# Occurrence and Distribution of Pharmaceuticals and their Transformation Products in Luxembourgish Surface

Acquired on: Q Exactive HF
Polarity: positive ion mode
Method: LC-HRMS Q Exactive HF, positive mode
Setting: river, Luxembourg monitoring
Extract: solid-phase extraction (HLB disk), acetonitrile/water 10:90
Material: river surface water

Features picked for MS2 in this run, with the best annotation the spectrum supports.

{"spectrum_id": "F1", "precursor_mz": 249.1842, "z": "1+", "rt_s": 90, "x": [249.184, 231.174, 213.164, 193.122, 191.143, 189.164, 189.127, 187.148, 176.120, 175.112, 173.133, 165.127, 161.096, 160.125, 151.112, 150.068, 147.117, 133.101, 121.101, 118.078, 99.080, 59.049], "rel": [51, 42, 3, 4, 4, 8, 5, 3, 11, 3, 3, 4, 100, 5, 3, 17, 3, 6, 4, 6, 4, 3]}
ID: Ion formula probably C16H25O2+. Confidence 0.86.
Peak assignments: 249.184: C16H25O2+ (precursor); 231.174: C16H23O+ (H2O lost); 193.122: C12H17O2+ (C4H8 lost); 191.143: C13H19O+ (C3H6O lost); 189.164: C14H21+ (C2H4O2 lost); 189.127: C13H17O+ (C3H8O lost); 176.120: C12H16O+•; 165.127: C11H17O+ (C5H8O lost); 161.096: C11H13O+ (C5H12O lost); 150.068: C9H10O2+•; 133.101: C10H13+ (C6H12O2 lost)

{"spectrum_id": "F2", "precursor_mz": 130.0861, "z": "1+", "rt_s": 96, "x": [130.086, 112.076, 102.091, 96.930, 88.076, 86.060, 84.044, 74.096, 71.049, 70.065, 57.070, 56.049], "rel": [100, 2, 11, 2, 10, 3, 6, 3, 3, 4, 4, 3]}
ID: Ion formula C6H12NO2+; adduct and structure open. Confidence 1.00.
Peak assignments: 130.086: C6H12NO2+ (precursor); 112.076: C6H10NO+ (H2O lost); 102.091: C5H12NO+ (CO lost); 88.076: C4H10NO+ (C2H2O lost); 86.060: C4H8NO+ (C2H4O lost); 84.044: C4H6NO+ (C2H6O lost); 74.096: C4H12N+ (C2O2 lost); 71.049: C4H7O+ (C2H5NO lost); 70.065: C4H8N+ (C2H4O2 lost); 57.070: C4H9+ (C2H3NO2 lost); 56.049: C3H6N+ (C3H6O2 lost)

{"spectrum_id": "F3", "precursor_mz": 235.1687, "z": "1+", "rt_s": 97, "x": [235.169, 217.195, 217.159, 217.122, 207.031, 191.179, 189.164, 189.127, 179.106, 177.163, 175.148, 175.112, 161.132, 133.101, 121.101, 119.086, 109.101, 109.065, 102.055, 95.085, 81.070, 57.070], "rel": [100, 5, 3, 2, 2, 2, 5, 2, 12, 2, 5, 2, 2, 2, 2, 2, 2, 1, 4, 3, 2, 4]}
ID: Ion C15H23O2+, likely [M+H]+ of C15H22O2; structure open. Confidence 0.94.
Peak assignments: 235.169: C15H23O2+ (precursor); 217.159: C15H21O+ (H2O lost); 191.179: C14H23+ (CO2 lost); 189.164: C14H21+ (CH2O2 lost); 189.127: C13H17O+ (C2H6O lost); 179.106: C11H15O2+ (C4H8 lost); 177.163: C13H21+ (C2H2O2 lost); 175.148: C13H19+ (C2H4O2 lost); 175.112: C12H15O+ (C3H8O lost); 161.132: C12H17+ (C3H6O2 lost); 133.101: C10H13+ (C5H10O2 lost); 121.101: C9H13+ (C6H10O2 lost); 119.086: C9H11+ (C6H12O2 lost); 109.101: C8H13+ (C7H10O2 lost); 109.065: C7H9O+ (C8H14O lost); 95.085: C7H11+ (C8H12O2 lost); 81.070: C6H9+ (C9H14O2 lost); 57.070: C4H9+ (C11H14O2 lost)
Structure candidates for C15H22O2 [M+H]+, most likely first: 3,5-Ditert-butyl-4-hydroxybenzaldehyde, CC(C)(C)c1cc(C=O)cc(C(C)(C)C)c1O, p=0.44; 3,5-Di-tert-butylsalicylaldehyde, CC(C)(C)c1cc(C=O)c(O)c(C(C)(C)C)c1, p=0.05; not listed, p=0.51

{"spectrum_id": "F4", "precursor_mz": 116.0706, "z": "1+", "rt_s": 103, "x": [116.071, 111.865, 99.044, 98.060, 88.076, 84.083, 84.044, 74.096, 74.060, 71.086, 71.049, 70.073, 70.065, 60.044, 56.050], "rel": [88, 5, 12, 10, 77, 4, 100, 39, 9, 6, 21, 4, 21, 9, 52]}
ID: Ion formula C5H10NO2+; adduct and structure open. Confidence 1.00.
Peak assignments: 116.071: C5H10NO2+ (precursor); 99.044: C5H7O2+ (NH3 lost); 98.060: C5H8NO+ (H2O lost); 88.076: C4H10NO+ (CO lost); 84.044: C4H6NO+ (CH4O lost); 74.060: C3H8NO+ (C2H2O lost); 71.049: C4H7O+ (CH3NO lost); 70.065: C4H8N+ (CH2O2 lost); 60.044: C2H6NO+ (C3H4O lost); 56.050: C3H6N+ (C2H4O2 lost)

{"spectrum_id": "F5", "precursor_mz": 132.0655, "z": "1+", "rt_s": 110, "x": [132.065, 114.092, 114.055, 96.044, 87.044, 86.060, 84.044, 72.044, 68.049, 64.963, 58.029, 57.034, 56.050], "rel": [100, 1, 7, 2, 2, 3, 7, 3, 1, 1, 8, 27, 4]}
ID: Ion formula C5H10NO3+; adduct and structure open. Confidence 1.00.
Peak assignments: 132.065: C5H10NO3+ (precursor); 114.055: C5H8NO2+ (H2O lost); 96.044: C5H6NO+ (2 H2O lost); 87.044: C4H7O2+ (CH3NO lost); 86.060: C4H8NO+ (CH2O2 lost); 84.044: C4H6NO+ (CH4O2 lost); 72.044: C3H6NO+ (C2H4O2 lost); 68.049: C4H6N+ (CH2O2 + H2O lost); 58.029: C2H4NO+ (C3H6O2 lost); 57.034: C3H5O+ (C2H5NO2 lost); 56.050: C3H6N+ (C2H4O3 lost)

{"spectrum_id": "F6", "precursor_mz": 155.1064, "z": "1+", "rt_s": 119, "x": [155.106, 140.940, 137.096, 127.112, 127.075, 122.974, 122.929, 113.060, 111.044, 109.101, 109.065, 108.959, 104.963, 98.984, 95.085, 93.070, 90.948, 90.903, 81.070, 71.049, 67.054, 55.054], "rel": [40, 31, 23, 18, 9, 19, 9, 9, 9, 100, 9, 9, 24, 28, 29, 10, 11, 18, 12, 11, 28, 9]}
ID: Ion C9H15O2+, likely [M+H]+ of C9H14O2; structure open. Confidence 0.91.
Peak assignments: 155.106: C9H15O2+ (precursor); 137.096: C9H13O+ (H2O lost); 127.112: C8H15O+ (CO lost); 127.075: C7H11O2+ (C2H4 lost); 113.060: C6H9O2+ (C3H6 lost); 111.044: C6H7O2+ (C3H8 lost); 109.101: C8H13+ (CH2O2 lost); 109.065: C7H9O+ (C2H6O lost); 95.085: C7H11+ (C2H4O2 lost); 93.070: C7H9+ (C2H6O2 lost); 81.070: C6H9+ (C3H6O2 lost); 71.049: C4H7O+ (C5H8O lost); 67.054: C5H7+ (C4H8O2 lost); 55.054: C4H7+ (C5H8O2 lost)

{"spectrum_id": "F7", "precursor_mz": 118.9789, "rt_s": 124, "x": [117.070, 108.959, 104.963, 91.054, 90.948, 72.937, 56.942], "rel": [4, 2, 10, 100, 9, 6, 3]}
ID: Unassigned.

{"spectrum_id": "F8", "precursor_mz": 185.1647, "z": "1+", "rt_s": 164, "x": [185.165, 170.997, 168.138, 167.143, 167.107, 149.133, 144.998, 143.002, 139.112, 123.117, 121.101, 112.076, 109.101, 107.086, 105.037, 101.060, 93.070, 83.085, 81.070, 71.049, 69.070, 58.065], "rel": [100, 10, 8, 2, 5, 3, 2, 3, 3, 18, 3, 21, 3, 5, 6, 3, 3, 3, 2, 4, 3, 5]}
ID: Ion formula C10H21N2O+; adduct and structure open. Confidence 0.90.
Peak assignments: 185.165: C10H21N2O+ (precursor); 168.138: C10H18NO+ (NH3 lost); 139.112: C9H15O+ (CH6N2 lost); 123.117: C9H15+ (CH6N2O lost); 121.101: C9H13+ (CH8N2O lost); 112.076: C6H10NO+ (C4H11N lost); 109.101: C8H13+ (C2H8N2O lost); 107.086: C8H11+ (C2H10N2O lost); 93.070: C7H9+ (C3H12N2O lost); 83.085: C6H11+ (C4H10N2O lost); 81.070: C6H9+ (C4H12N2O lost); 71.049: C4H7O+ (C6H14N2 lost); 69.070: C5H9+ (C5H12N2O lost); 58.065: C3H8N+ (C7H13NO lost)

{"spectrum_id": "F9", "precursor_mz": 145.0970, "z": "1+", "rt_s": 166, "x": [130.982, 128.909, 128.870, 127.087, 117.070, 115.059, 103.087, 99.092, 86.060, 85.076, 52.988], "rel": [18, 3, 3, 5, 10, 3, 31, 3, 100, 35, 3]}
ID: Ion C6H13N2O2+, likely [M+H]+ of C6H12N2O2; structure open. Likely class: Carboxylic acids and derivatives. Confidence 0.97.
Peak assignments: 127.087: C6H11N2O+ (H2O lost); 103.087: C4H11N2O+ (C2H2O lost); 86.060: C4H8NO+ (C2H5NO lost); 85.076: C4H9N2+ (C2H4O2 lost)
Structure candidates for C6H12N2O2 [M+H]+, most likely first: N,N'-Diacetylethylenediamine, CC(=O)NCCNC(C)=O, p=0.49; not listed, p=0.51

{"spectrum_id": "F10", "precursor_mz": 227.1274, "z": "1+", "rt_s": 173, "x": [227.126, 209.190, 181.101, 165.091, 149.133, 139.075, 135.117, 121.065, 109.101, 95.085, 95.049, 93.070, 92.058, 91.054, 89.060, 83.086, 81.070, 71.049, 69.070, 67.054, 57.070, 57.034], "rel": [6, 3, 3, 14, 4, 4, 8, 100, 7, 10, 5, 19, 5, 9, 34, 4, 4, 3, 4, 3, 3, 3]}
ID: Ion formula probably C12H19O4+. Confidence 0.82.
Peak assignments: 227.126: C12H19O4+ (precursor); 165.091: C10H13O2+ (C2H6O2 lost); 149.133: C11H17+ (CH2O4 lost); 135.117: C10H15+ (C2H4O4 lost); 121.065: C8H9O+ (C4H10O3 lost); 109.101: C8H13+ (C4H6O4 lost); 95.085: C7H11+ (C5H8O4 lost); 95.049: C6H7O+ (C6H12O3 lost); 93.070: C7H9+ (C5H10O4 lost); 91.054: C7H7+ (C5H12O4 lost); 89.060: C4H9O2+ (C8H10O2 lost); 81.070: C6H9+ (C6H10O4 lost)

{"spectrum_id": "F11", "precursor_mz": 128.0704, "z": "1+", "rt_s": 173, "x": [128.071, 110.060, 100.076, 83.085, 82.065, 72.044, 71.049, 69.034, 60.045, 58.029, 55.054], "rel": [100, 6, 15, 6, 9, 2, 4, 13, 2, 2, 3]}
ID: Ion C6H10NO2+, likely [M+H]+ of C6H9NO2; structure open. Confidence 0.86.
Peak assignments: 128.071: C6H10NO2+ (precursor); 110.060: C6H8NO+ (H2O lost); 100.076: C5H10NO+ (CO lost); 82.065: C5H8N+ (CH2O2 lost); 72.044: C3H6NO+ (C3H4O lost); 71.049: C4H7O+ (C2H3NO lost); 69.034: C4H5O+ (C2H5NO lost); 60.045: C2H6NO+ (C4H4O lost); 58.029: C2H4NO+ (C4H6O lost); 55.054: C4H7+ (C2H3NO2 lost)

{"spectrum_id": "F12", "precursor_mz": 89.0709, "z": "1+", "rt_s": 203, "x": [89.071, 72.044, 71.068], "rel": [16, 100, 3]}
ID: Ion formula C3H9N2O+; adduct and structure open. May be an in-source fragment. Confidence 1.00.
Peak assignments: 89.071: C3H9N2O+ (precursor); 72.044: C3H6NO+ (NH3 lost)

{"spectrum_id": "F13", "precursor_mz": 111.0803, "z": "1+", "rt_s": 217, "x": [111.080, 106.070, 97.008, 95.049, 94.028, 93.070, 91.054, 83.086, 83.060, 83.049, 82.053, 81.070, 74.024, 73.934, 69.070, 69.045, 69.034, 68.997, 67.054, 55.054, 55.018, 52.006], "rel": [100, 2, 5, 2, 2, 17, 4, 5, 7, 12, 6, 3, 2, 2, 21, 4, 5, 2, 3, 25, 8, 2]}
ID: Ion formula C7H11O+; adduct and structure open. Confidence 1.00.
Peak assignments: 111.080: C7H11O+ (precursor); 95.049: C6H7O+ (CH4 lost); 93.070: C7H9+ (H2O lost); 83.086: C6H11+ (CO lost); 83.049: C5H7O+ (C2H4 lost); 81.070: C6H9+ (CH2O lost); 69.070: C5H9+ (C2H2O lost); 69.034: C4H5O+ (C3H6 lost); 67.054: C5H7+ (C2H4O lost); 55.054: C4H7+ (C3H4O lost); 55.018: C3H3O+ (C4H8 lost)

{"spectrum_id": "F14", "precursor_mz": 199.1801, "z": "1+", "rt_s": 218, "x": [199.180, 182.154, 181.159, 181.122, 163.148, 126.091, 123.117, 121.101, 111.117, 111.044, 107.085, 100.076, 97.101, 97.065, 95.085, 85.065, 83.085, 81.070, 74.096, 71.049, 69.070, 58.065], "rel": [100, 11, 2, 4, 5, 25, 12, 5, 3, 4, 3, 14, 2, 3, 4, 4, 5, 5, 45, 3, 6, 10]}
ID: Ion C11H23N2O+, likely [M+H]+ of C11H22N2O; structure open. Confidence 0.79.
Peak assignments: 199.180: C11H23N2O+ (precursor); 182.154: C11H20NO+ (NH3 lost); 126.091: C7H12NO+ (C4H11N lost); 123.117: C9H15+ (C2H8N2O lost); 121.101: C9H13+ (C2H10N2O lost); 111.117: C8H15+ (C3H8N2O lost); 107.085: C8H11+ (C3H12N2O lost); 100.076: C5H10NO+ (C6H13N lost); 97.101: C7H13+ (C4H10N2O lost); 97.065: C6H9O+ (C5H14N2 lost); 95.085: C7H11+ (C4H12N2O lost); 85.065: C5H9O+ (C6H14N2 lost); 83.085: C6H11+ (C5H12N2O lost); 81.070: C6H9+ (C5H14N2O lost); 74.096: C4H12N+ (C7H11NO lost); 71.049: C4H7O+ (C7H16N2 lost); 69.070: C5H9+ (C6H14N2O lost); 58.065: C3H8N+ (C8H15NO lost)

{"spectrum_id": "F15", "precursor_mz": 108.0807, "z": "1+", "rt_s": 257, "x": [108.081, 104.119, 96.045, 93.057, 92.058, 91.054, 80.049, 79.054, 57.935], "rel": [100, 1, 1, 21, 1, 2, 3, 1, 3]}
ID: Ion C7H10N+, likely [M+H]+ of C7H9N; structure open. Confidence 1.00.
Peak assignments: 108.081: C7H10N+ (precursor); 93.057: C6H7N+•; 91.054: C7H7+ (NH3 lost); 80.049: C5H6N+ (C2H4 lost)
Structure candidates for C7H9N [M+H]+, most likely first: o-Toluidine, Cc1ccccc1N, p=0.25; 4-Methylaniline, Cc1ccc(N)cc1, p=0.06; not listed, p=0.69

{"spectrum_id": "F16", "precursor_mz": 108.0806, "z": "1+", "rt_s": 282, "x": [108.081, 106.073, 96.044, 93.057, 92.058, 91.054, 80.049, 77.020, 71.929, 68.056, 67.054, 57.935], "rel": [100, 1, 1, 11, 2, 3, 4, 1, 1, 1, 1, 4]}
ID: Ion C7H10N+, likely [M+H]+ of C7H9N; structure open. Confidence 0.99.
Peak assignments: 108.081: C7H10N+ (precursor); 93.057: C6H7N+•; 91.054: C7H7+ (NH3 lost); 80.049: C5H6N+ (C2H4 lost); 67.054: C5H7+ (C2H3N lost)
Structure candidates for C7H9N [M+H]+, most likely first: o-Toluidine, Cc1ccccc1N, p=0.24; 4-Methylaniline, Cc1ccc(N)cc1, p=0.06; not listed, p=0.70

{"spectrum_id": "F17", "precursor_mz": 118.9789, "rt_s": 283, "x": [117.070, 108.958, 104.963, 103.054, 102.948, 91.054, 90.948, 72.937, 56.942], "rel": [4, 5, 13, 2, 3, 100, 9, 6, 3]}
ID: Not annotated.

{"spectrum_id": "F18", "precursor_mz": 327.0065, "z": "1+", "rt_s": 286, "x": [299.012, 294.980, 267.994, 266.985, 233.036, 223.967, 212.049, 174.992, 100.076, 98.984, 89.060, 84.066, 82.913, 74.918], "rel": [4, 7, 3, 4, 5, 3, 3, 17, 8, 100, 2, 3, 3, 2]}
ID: Unknown.

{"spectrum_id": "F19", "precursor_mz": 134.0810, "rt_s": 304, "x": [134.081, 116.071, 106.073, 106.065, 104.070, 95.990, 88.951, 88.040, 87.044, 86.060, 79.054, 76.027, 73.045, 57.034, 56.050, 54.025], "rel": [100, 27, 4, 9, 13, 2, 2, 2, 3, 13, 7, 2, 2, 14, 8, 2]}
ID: Not annotated.

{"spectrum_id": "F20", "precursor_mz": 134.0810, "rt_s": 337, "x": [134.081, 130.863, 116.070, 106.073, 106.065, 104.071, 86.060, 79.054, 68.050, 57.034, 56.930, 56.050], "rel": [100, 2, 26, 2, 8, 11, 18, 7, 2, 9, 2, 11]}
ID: Unassigned.

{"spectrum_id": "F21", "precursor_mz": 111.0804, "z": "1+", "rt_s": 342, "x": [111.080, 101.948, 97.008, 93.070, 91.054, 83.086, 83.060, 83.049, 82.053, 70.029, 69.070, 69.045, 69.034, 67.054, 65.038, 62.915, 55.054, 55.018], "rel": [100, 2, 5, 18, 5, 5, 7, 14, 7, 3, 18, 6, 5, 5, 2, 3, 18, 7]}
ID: Ion formula C7H11O+; adduct and structure open. Confidence 1.00.
Peak assignments: 111.080: C7H11O+ (precursor); 93.070: C7H9+ (H2O lost); 83.086: C6H11+ (CO lost); 83.049: C5H7O+ (C2H4 lost); 69.070: C5H9+ (C2H2O lost); 69.034: C4H5O+ (C3H6 lost); 67.054: C5H7+ (C2H4O lost); 65.038: C5H5+ (C2H6O lost); 55.054: C4H7+ (C3H4O lost); 55.018: C3H3O+ (C4H8 lost)

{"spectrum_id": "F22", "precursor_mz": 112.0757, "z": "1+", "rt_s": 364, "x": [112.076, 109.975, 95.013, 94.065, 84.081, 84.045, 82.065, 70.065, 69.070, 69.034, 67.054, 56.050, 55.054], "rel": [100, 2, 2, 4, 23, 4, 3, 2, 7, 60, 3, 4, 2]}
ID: Ion formula C6H10NO+; adduct and structure open. Confidence 1.00.
Peak assignments: 112.076: C6H10NO+ (precursor); 94.065: C6H8N+ (H2O lost); 84.081: C5H10N+ (CO lost); 84.045: C4H6NO+ (C2H4 lost); 82.065: C5H8N+ (CH2O lost); 69.070: C5H9+ (HNCO lost); 69.034: C4H5O+ (C2H5N lost); 67.054: C5H7+ (CH3NO lost); 56.050: C3H6N+ (C3H4O lost)

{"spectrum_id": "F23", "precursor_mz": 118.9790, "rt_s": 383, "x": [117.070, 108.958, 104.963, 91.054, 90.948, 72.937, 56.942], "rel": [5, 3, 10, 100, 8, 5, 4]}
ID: Unassigned.

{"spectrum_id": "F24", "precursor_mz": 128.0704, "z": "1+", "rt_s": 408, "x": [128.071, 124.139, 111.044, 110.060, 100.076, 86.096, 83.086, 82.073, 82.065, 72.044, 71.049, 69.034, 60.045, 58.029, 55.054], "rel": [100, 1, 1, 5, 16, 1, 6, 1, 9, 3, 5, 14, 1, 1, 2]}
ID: Ion formula C6H10NO2+; adduct and structure open. Confidence 1.00.
Peak assignments: 128.071: C6H10NO2+ (precursor); 111.044: C6H7O2+ (NH3 lost); 110.060: C6H8NO+ (H2O lost); 100.076: C5H10NO+ (CO lost); 82.065: C5H8N+ (CH2O2 lost); 72.044: C3H6NO+ (C3H4O lost); 71.049: C4H7O+ (C2H3NO lost); 69.034: C4H5O+ (C2H5NO lost); 60.045: C2H6NO+ (C4H4O lost); 58.029: C2H4NO+ (C4H6O lost); 55.054: C4H7+ (C2H3NO2 lost)

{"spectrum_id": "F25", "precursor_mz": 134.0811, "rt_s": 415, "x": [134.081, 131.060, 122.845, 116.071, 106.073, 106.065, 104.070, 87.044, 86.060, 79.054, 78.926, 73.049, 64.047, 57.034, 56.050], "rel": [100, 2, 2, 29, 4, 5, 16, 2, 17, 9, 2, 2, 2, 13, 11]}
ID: No annotation.
